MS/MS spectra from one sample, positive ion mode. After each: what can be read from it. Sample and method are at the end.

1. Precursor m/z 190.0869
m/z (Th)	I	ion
130.066	100	C9H8N+ (loss of C2H4O2)
130.123	7
158.061	49	C10H8NO+ (loss of CH4O)
172.059	2
190.087	65	precursor
Interpretation: C11H12NO2+; most likely C11H11NO2 as [M+H]+. No structure assigned. (p = 0.93). tR 1.6 min.

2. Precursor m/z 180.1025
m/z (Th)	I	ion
120.081	4	C8H10N+ (loss of C2H4O2)
121.066	18	C8H9O+ (loss of C2H5NO)
134.061	4	C8H8NO+ (loss of C2H6O)
134.097	6	C9H12N+ (loss of CH2O2)
138.056	7	C7H8NO2+ (loss of C3H6)
138.092	8	C8H12NO+ (loss of C2H2O)
147.069	9	C9H9NO+•
162.055	17
162.092	57	C10H12NO+ (loss of H2O)
180.102	100	precursor
Interpretation: The ion is C10H14NO2+. (p = 1.00). tR 1.6 min.

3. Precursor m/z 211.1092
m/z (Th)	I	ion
85.041	22	C3H5N2O+
86.097	51	C5H12N+
96.082	11	C6H10N+
98.061	15	C5H8NO+
113.108	20	C6H13N2+ (loss of C4H2O3)
138.128	8
141.103	100	C7H13N2O+ (loss of C3H2O2)
169.098	12	C8H13N2O2+ (loss of C2H2O)
183.150	16
211.108	43	precursor
Interpretation: The ion is C10H15N2O3+. Class: Carboxylic acids and derivatives. (p = 0.99). tR 1.6 min.

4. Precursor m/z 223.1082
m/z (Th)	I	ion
98.061	32	C5H8NO+
117.055	19	C5H9O3+
124.076	13	C7H10NO+ (loss of C4H5NO2)
126.056	21	C6H8NO2+ (loss of C5H7NO)
144.066	12	C6H10NO3+ (loss of C5H5N)
167.082	25	C8H11N2O2+ (loss of C3H4O)
176.981	10
195.114	100	C10H15N2O2+ (loss of CO)
205.098	8	C11H13N2O2+ (loss of H2O)
223.109	94	precursor
Interpretation: The ion is C11H15N2O3+. (p = 0.97). tR 1.7 min.

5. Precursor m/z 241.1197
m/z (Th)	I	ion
98.060	16	C5H8NO+
151.087	3
167.119	6	C9H15N2O+ (loss of C2H2O3)
179.082	5	C9H11N2O2+ (loss of C2H6O2)
195.114	70	C10H15N2O2+ (loss of CH2O2)
223.109	100	C11H15N2O3+ (loss of H2O)
241.120	12	precursor
Interpretation: C11H17N2O4+; most likely C11H16N2O4 as [M+H]+. No structure assigned. Class: Carboxylic acids and derivatives. (p = 0.95). tR 1.7 min.
Structure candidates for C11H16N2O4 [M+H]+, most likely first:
Matsudipeptide A, CC1OOC(C)N2C(=O)C3CCCN3C(=O)C12: 0.13
O=C(O)CCCC1NC(=O)C2CCCN2C1=O (in silico): 0.09
O=C1C2CCCN2C(=O)C2(O)CCCC(O)N12 (in silico): 0.04
none of these: 0.74

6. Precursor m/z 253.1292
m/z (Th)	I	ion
89.061	16	C4H9O2+
103.040	100	C4H7O3+
133.086	6	C6H13O3+
141.114	5
152.072	3
195.124	8	C8H19O5+ (loss of C2H2O2)
207.114	10
235.109	5
253.126	5
Interpretation: C10H21O7+; most likely C10H20O7 as [M+H]+. No structure assigned. (p = 0.96). tR 1.7 min.
Structure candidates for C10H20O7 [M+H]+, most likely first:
O=C(CO)OCCOCCOCCOCCO: 0.52
none of these: 0.48

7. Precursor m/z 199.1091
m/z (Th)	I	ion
82.066	65	C5H8N+
100.077	15	C5H10NO+ (loss of C4H5NO2)
125.072	6	C6H9N2O+ (loss of C3H6O2)
125.108	15	C7H13N2+ (loss of C2H2O3)
151.073	4
153.067	3
153.103	100	C8H13N2O+ (loss of CH2O2)
157.044	7
181.098	51	C9H13N2O2+ (loss of H2O)
199.109	20	precursor
Interpretation: C9H15N2O3+; most likely C9H14N2O3 as [M+H]+. No structure assigned. Class: Carboxylic acids and derivatives. (p = 0.84). tR 1.7 min.
Structure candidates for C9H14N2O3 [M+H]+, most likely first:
CC1NC(=O)C2CCCC(O)N2C1=O (in silico): 0.06
CC1NC(=O)C2CC(O)CCN2C1=O (in silico): 0.04
none of these: 0.90

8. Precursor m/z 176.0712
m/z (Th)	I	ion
130.066	39	C9H8N+ (loss of CH2O2)
135.042	43
146.061	11	C9H8NO+ (loss of CH2O)
148.076	4	C9H10NO+ (loss of CO)
158.061	100	C10H8NO+ (loss of H2O)
176.071	85	precursor
Interpretation: The ion is C10H10NO2+. (p = 1.00). tR 1.7 min.

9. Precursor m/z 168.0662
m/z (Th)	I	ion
80.050	2
81.058	2
84.960	3
109.053	40	C6H7NO+•
124.076	72	C7H10NO+ (loss of CO2)
168.066	100	precursor
Interpretation: C8H10NO3+; most likely C8H9NO3 as [M+H]+. No structure assigned. (p = 0.86). tR 1.7 min.

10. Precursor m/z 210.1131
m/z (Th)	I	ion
87.045	7	C4H7O2+
150.092	12	C9H12NO+ (loss of C2H4O2)
151.087	4
164.108	58	C10H14NO+ (loss of CH2O2)
178.087	34	C10H12NO2+ (loss of CH4O)
187.029	15
192.067	4
192.103	100	C11H14NO2+ (loss of H2O)
205.039	5
210.113	95	precursor
Interpretation: C11H16NO3+; most likely C11H15NO3 as [M+H]+. No structure assigned. (p = 0.94). tR 1.7 min.

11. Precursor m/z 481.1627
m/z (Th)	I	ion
237.055	8	C15H9O3+
255.066	100	C15H11O4+
273.077	62	C15H13O5+
283.061	29	C16H11O5+
301.072	20	C16H13O6+
417.146	15	C24H21N2O5+ (loss of CH2O2 + H2O)
435.157	35	C24H23N2O6+ (loss of CH2O2)
Interpretation: The ion is best explained as C25H25N2O8+. tR 1.8 min.

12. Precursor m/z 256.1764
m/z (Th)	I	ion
89.061	100	C4H9O2+
133.087	69	C6H13O3+
151.097	6	C6H15O4+
177.113	11	C8H17O4+ (loss of C2H9NO2)
195.123	5	C8H19O5+ (loss of C2H7NO)
239.150	79	C10H23O6+ (loss of NH3)
Interpretation: Best structure, with high confidence: pentaethylene glycol, OCCOCCOCCOCCOCCO (C10H22O6, [M+NH4]+). Class: Organooxygen compounds. (p = 0.91). tR 1.8 min.
Structure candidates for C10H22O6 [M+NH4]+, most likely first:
pentaethylene glycol, OCCOCCOCCOCCOCCO: 0.91
none of these: 0.09

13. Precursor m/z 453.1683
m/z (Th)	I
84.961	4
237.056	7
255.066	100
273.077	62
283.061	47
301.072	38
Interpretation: Unknown. tR 1.8 min.

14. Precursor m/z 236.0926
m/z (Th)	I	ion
146.060	8	C9H8NO+ (loss of C3H6O3)
148.040	13	C8H6NO2+ (loss of C4H8O2)
150.055	6	C8H8NO2+ (loss of C4H6O2)
172.076	56	C11H10NO+ (loss of CH2O2 + H2O)
174.056	16	C10H8NO2+ (loss of C2H6O2)
182.061	8	C12H8NO+ (loss of 3 H2O)
190.086	19
200.071	44	C12H10NO2+ (loss of 2 H2O)
218.082	60	C12H12NO3+ (loss of H2O)
236.092	100	precursor
Interpretation: C12H14NO4+; most likely C12H13NO4 as [M+H]+. No structure assigned. (p = 0.91). tR 1.8 min.

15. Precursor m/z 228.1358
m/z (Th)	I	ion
85.041	10	C3H5N2O+
113.035	16	C4H5N2O2+
113.108	7	C6H13N2+
141.103	30	C7H13N2O+ (loss of C3H5NO2)
169.098	49	C8H13N2O2+ (loss of C2H5NO)
192.103	2
210.113	2
211.109	100	C10H15N2O3+ (loss of NH3)
Interpretation: C10H18N3O3+; most likely C10H17N3O3 as [M+H]+. No structure assigned. Class: Carboxylic acids and derivatives. (p = 0.89). tR 1.8 min.
Structure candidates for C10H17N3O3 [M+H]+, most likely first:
Cordycedipeptide A, CCC(C)C1NC(=O)C(CC(N)=O)NC1=O: 0.30
CC(C)CC1NC(=O)C(CC(N)=O)NC1=O: 0.20
none of these: 0.50

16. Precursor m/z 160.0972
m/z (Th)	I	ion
86.061	99	C4H8NO+ (loss of C3H6O2)
100.077	100	C5H10NO+ (loss of C2H4O2)
101.061	3	C5H9O2+ (loss of C2H5NO)
113.964	10
118.087	12	C5H12NO2+ (loss of C2H2O)
128.071	78	C6H10NO2+ (loss of CH4O)
129.025	3
131.975	4
132.081	4
143.017	3
Interpretation: Level 3: related to the [M+H]+ ion of N-butyrylglycine, CCCC(=O)NCC(=O)O, with +CH2 (+14.0157 Da). Likely C7H13NO3, observed as [M+H]+. The link is tentative. tR 1.8 min.

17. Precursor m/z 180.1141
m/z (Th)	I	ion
121.077	100	C7H9N2+ (loss of C2H5NO)
135.092	11	C8H11N2+ (loss of CH3NO)
137.095	7
138.103	34	C7H12N3+ (loss of C2H2O)
139.087	43	C7H11N2O+ (loss of C2H3N)
162.056	4
162.092	5
162.103	8	C9H12N3+ (loss of H2O)
163.087	26	C9H11N2O+ (loss of NH3)
180.114	78	precursor
Interpretation: The ion is C9H14N3O+. (p = 0.99). tR 1.8 min.

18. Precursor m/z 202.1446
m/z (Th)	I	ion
85.066	17	C5H9O+
90.092	16	C4H12NO+
95.050	10	C6H7O+
113.060	100	C6H9O2+ (loss of C4H11NO)
202.145	6	precursor
Interpretation: The ion is C10H20NO3+. (p = 1.00). tR 1.8 min.
Structure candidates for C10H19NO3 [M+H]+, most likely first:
CC(=O)CCCC(=O)OCC(C)(C)N (in silico): 0.07
CC(=CC(=O)NCCCCO)CCO (in silico): 0.04
none of these: 0.89

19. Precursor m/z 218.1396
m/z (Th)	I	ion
85.066	18	C5H9O+
88.077	49	C4H10NO+
95.050	11	C6H7O+
106.087	4
113.060	100	C6H9O2+
150.056	3
218.139	3	precursor
Interpretation: The ion is C10H20NO4+. (p = 1.00). tR 1.8 min.

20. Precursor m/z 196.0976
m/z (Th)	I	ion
103.076	1
122.061	28	C7H8NO+ (loss of C3H6O2)
137.060	5	C8H9O2+ (loss of C2H5NO)
146.061	1
154.087	1
155.082	3
164.071	23	C9H10NO2+ (loss of CH4O)
166.093	2
178.087	2	C10H12NO2+ (loss of H2O)
196.097	100	precursor
Interpretation: C10H14NO3+; most likely C10H13NO3 as [M+H]+. No structure assigned. (p = 0.93). tR 1.9 min.
Structure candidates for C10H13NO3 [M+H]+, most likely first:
methyl 3-(3-amino-4-hydroxyphenyl)propanoate, COC(=O)CCc1ccc(O)c(N)c1: 0.06
Venezueline G, COCc1ccc(O)c(NC(C)=O)c1: 0.04
none of these: 0.90

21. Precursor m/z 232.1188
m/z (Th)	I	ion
84.045	4
85.066	18	C5H9O+
95.050	12	C6H7O+
102.056	11	C4H8NO2+
113.060	100	C6H9O2+
120.066	2
Interpretation: C10H18NO5+; most likely C10H17NO5 as [M+H]+. No structure assigned. (p = 0.92). tR 1.9 min.

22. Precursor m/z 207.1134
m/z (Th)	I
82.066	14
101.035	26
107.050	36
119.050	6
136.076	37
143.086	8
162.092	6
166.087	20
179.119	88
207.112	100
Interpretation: No confident match or formula. tR 1.9 min.

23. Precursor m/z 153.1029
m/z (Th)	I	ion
110.085	3
122.084	1
123.092	36	C7H11N2+ (loss of CH2O)
125.071	1
135.092	33	C8H11N2+ (loss of H2O)
153.103	100	precursor
Interpretation: C8H13N2O+; most likely C8H12N2O as [M+H]+. No structure assigned. (p = 0.96). tR 2.0 min.
Structure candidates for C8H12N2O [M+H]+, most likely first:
2-(3,6-dimethylpyrazin-2-yl)ethanol, Cc1cnc(C)c(CCO)n1: 0.30
2-(5,6-dimethylpyrazin-2-yl)ethanol, Cc1ncc(CCO)nc1C: 0.07
Cc1cnc(CCO)c(C)n1 (in silico): 0.06
none of these: 0.57

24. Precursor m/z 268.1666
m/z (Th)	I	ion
84.082	6	C5H10N+
125.072	8	C6H9N2O+
126.092	4	C7H12NO+
181.134	4
209.129	100	C11H17N2O2+ (loss of C2H5NO)
226.156	38	C11H20N3O2+ (loss of C2H2O)
268.166	62	precursor
Interpretation: The ion is C13H22N3O3+. Class: Carboxylic acids and derivatives. (p = 1.00). tR 2.0 min.

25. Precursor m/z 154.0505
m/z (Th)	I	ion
95.037	24	C5H5NO+•
110.061	100	C6H8NO+ (loss of CO2)
113.060	2
124.096	2
136.096	2
154.050	78	precursor
Interpretation: The ion is C7H8NO3+. (p = 1.00). tR 2.0 min.

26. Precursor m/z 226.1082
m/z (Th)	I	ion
110.061	3
121.065	3
136.076	4
164.071	100	C9H10NO2+ (loss of C2H6O2)
166.087	2
178.087	10	C10H12NO2+ (loss of CH4O2)
190.087	5	C11H12NO2+ (loss of 2 H2O)
208.098	91	C11H14NO3+ (loss of H2O)
226.108	35	precursor
Interpretation: C11H16NO4+; most likely C11H15NO4 as [M+H]+. No structure assigned. (p = 0.98). tR 2.0 min.

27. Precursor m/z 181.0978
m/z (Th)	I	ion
82.066	4
93.071	4
121.065	100	C8H9O+ (loss of CH4N2O)
133.077	4	C8H9N2+ (loss of CH4O2)
135.092	4
145.077	3
153.103	4
153.139	11
163.087	5	C9H11N2O+ (loss of H2O)
181.098	14	precursor
Interpretation: The ion is C9H13N2O2+. (p = 1.00). tR 2.0 min.

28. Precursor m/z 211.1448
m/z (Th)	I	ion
86.097	38	C5H12N+
98.061	11	C5H8NO+
138.128	5	C9H16N+ (loss of C2H3NO2)
141.103	6	C7H13N2O+ (loss of C4H6O)
151.087	4	C8H11N2O+ (loss of C3H8O)
155.155	4	C9H19N2+ (loss of C2O2)
166.087	8	C9H12NO2+ (loss of C2H7N)
179.082	18
183.150	12	C10H19N2O+ (loss of CO)
211.145	100	precursor
Interpretation: C11H19N2O2+; most likely C11H18N2O2 as [M+H]+. No structure assigned. (p = 1.00). tR 2.0 min.
Structure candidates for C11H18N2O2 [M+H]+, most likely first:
Cyclo(proline-leucine), CC(C)CC1NC(=O)C2CCCN2C1=O: 0.44
CC(C)CC1C(=O)NC2CCCC(=O)N21: 0.04
3-(2-methylpropyl)-6-propan-2-ylidenepiperazine-2,5-dione, CC(C)=C1NC(=O)C(CC(C)C)NC1=O: 0.03
none of these: 0.49

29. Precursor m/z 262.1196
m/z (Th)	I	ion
91.055	14	C7H7+
117.055	2
130.066	17	C9H8N+
147.092	3
157.077	8	C10H9N2+
158.061	4
175.087	28	C10H11N2O+ (loss of C3H5NO2)
203.082	64	C11H11N2O2+ (loss of C2H5NO)
245.093	100	C13H13N2O3+ (loss of NH3)
262.120	4	precursor
Interpretation: The ion is C13H16N3O3+. (p = 1.00). tR 2.0 min.

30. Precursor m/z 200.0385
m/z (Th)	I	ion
86.007	82	C3H4NS+
97.029	19	C5H5O2+
128.017	41	C5H6NOS+ (loss of C3H4O2)
128.951	17
129.996	27	C4H4NO2S+ (loss of C4H6O)
152.017	45	C7H6NOS+ (loss of CH4O2)
156.012	19	C6H6NO2S+ (loss of C2H4O)
164.017	100	C8H6NOS+ (loss of 2 H2O)
182.028	44	C8H8NO2S+ (loss of H2O)
200.038	75	precursor
Interpretation: The ion is C8H10NO3S+. (p = 1.00). tR 2.0 min.

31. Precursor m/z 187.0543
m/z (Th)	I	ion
109.066	13	C7H9O+ (loss of H2N2OS)
124.053	19	C7H8O2+•
128.107	6
145.134	6
146.060	6
151.033	19	C7H7N2S+ (loss of 2 H2O)
156.012	92	C6H6NO2S+ (loss of CH5N)
169.044	100	C7H9N2OS+ (loss of H2O)
174.023	43
187.055	16	precursor
Interpretation: C7H11N2O2S+; most likely C7H10N2O2S as [M+H]+. No structure assigned. (p = 0.97). tR 2.0 min.
Structure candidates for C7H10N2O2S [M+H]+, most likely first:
2-(1-hydroxyethyl)-N-methyl-1,3-thiazole-4-carboxamide, CNC(=O)c1csc(C(C)O)n1: 0.47
none of these: 0.53

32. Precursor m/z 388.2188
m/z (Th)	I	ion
87.045	5	C4H7O2+
89.061	76	C4H9O2+
133.087	100	C6H13O3+
177.113	9	C8H17O4+
216.125	15
221.139	15	C10H21O5+
224.094	4
225.095	5
239.150	35	C10H23O6+
256.118	8
Interpretation: C15H34NO10+; most likely C15H30O10 as [M+NH4]+. No structure assigned. Class: Organooxygen compounds. (p = 0.92). tR 2.0 min.
Structure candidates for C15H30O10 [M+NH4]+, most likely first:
OCCOCCOCCOCCOCCOC1OCC(O)C(O)C1O (in silico): 0.16
OCCOCCOCCOCCOCCOC1OC(CO)C(O)C1O (in silico): 0.03
none of these: 0.81

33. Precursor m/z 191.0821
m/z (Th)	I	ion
96.045	43	C5H6NO+ (loss of C5H5NO)
105.964	7
124.040	92	C6H6NO2+ (loss of C4H5N)
131.069	12
145.085	9
146.060	5	C9H8NO+ (loss of CH3NO)
163.051	13	C8H7N2O2+ (loss of C2H4)
163.087	4	C9H11N2O+ (loss of CO)
173.108	8
191.082	100	precursor
Interpretation: C10H11N2O2+; most likely C10H10N2O2 as [M+H]+. No structure assigned. (p = 0.95). tR 2.0 min.

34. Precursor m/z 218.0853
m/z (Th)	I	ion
88.077	1
112.022	2	C5H6NS+
113.030	7
113.060	3	C6H9O2+
126.038	36	C6H8NS+ (loss of C3H8O3)
128.108	3	C7H14NO+ (loss of C2H2O2S)
156.103	1
186.059	24	C8H12NO2S+ (loss of CH4O)
200.085	2
218.085	100	precursor
Interpretation: Ion formula probably C9H16NO3S+. (p = 0.64). tR 2.0 min.

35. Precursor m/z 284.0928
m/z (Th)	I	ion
127.040	9	C6H7O3+
130.066	8	C9H8N+
158.061	100	C10H8NO+
159.068	37	C10H9NO+•
266.082	4	C16H12NO3+ (loss of H2O)
284.094	26	precursor
Interpretation: C16H14NO4+; most likely C16H13NO4 as [M+H]+. No structure assigned. (p = 0.74). tR 2.1 min.

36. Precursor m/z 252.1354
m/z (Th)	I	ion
88.040	29	C3H6NO2+
96.045	13	C5H6NO+
98.061	29	C5H8NO+
124.040	20	C6H6NO2+
130.087	72	C6H12NO2+
164.035	14	C8H6NO3+ (loss of C4H12N2)
176.119	26	C10H14N3+ (loss of C2H4O3)
202.098	7	C11H12N3O+ (loss of CH6O2)
220.109	100	C11H14N3O2+ (loss of CH4O)
234.125	49	C12H16N3O2+ (loss of H2O)
Interpretation: C12H18N3O3+; most likely C12H17N3O3 as [M+H]+. No structure assigned. (p = 0.86). tR 2.1 min.

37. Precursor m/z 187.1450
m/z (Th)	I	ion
97.102	12	C7H13+ (loss of C2H6N2O2)
107.086	17	C8H11+ (loss of CH8N2O2)
124.113	7	C8H14N+ (loss of CH5NO2)
125.097	18	C8H13O+ (loss of CH6N2O)
135.081	17
142.123	13	C8H16NO+ (loss of CH3NO)
144.023	8
152.108	7	C9H14NO+ (loss of H2O + NH3)
153.092	15
170.118	100	C9H16NO2+ (loss of NH3)
Interpretation: The ion is C9H19N2O2+. (p = 1.00). tR 2.1 min.
Structure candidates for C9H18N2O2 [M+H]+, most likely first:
nonanediamide, NC(=O)CCCCCCCC(N)=O: 0.37
none of these: 0.63

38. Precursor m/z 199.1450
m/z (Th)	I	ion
82.066	13	C5H8N+
86.061	39	C4H8NO+
86.097	100	C5H12N+
97.066	13	C6H9O+
125.072	8	C6H9N2O+ (loss of C4H10O)
153.067	20
153.103	31	C8H13N2O+ (loss of C2H6O)
181.098	18
182.118	29	C10H16NO2+ (loss of NH3)
199.145	16	precursor
Interpretation: The ion is C10H19N2O2+. (p = 0.99). tR 2.1 min.

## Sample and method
Source: Epicoccum nigrum
Instrument: Q Exactive
Preparation in this study: Crude extracts of 1 L cultures grown for 1 week; analysed on a Q Exactive mass spectrometer.
Material: crude extract of culture
Strain: cf0051
Setting: dark
Time: 1 week
Dataset: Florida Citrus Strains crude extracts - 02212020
